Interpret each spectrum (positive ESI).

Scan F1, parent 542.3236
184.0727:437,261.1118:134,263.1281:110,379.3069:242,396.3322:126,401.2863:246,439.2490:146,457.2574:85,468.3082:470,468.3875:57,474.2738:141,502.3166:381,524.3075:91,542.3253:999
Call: Level 3: LPC 20:5 | C28H48NO7P | [M+H]+. RT = 66 s.
Annotated peaks: 184.0727 C5H15NO4P+; 261.1118 C15H17O4+; 263.1281 C15H19O4+; 439.2490 C23H38NO5P+•; 457.2574 C23H40NO6P+•; 474.2738 C27H41NO4P+ (loss of CH8O3); 542.3253 C28H49NO7P+ (precursor)

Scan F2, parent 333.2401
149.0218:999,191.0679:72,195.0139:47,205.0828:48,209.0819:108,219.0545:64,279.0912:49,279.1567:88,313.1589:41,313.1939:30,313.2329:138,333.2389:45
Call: Unassigned. RT = 67 s

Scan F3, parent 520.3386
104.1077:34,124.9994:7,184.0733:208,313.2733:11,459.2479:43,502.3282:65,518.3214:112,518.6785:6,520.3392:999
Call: Fragments are those of a lysophosphatidylcholine. Mass fits LPC 18:2, C26H50NO7P, as [M+H]+. RT = 92 s.
Annotated peaks: 104.1077 C5H14NO+; 184.0733 C5H15NO4P+; 313.2733 C19H37O3+; 502.3282 C26H49NO6P+ (loss of H2O); 520.3392 C26H51NO7P+ (precursor)

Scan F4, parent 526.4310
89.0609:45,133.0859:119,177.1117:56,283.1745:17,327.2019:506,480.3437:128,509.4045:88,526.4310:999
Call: C27H60NO8+; most likely C27H56O8 as [M+NH4]+. No structure assigned. Likely class: Organooxygen compounds. Confidence 0.90. RT = 119 s.
Annotated peaks: 327.2019 C14H31O8+; 509.4045 C27H57O8+ (loss of NH3); 526.4310 C27H60NO8+ (precursor)

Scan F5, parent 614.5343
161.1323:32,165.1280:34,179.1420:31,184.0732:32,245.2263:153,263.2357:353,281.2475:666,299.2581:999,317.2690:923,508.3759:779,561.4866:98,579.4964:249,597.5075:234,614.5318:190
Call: Composition C36H72NO6+; not identified further. Confidence 0.95. RT = 170 s.
Annotated peaks: 245.2263 C18H29+; 263.2357 C18H31O+; 281.2475 C18H33O2+; 299.2581 C18H35O3+; 317.2690 C18H37O4+; 561.4866 C36H65O4+ (loss of 2 H2O + NH3); 579.4964 C36H67O5+ (loss of H2O + NH3); 597.5075 C36H69O6+ (loss of NH3); 614.5318 C36H72NO6+ (precursor)

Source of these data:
Organism or sample type: Homo sapiens
Study design: Human plasma lipidomics after dietary interventions: a saturated versus monounsaturated fat diet for 4 weeks, or overfeeding for 2 weeks. Runs are mostly individual plasma samples plus reference pooled samples.
This injection: material: plasma
Study: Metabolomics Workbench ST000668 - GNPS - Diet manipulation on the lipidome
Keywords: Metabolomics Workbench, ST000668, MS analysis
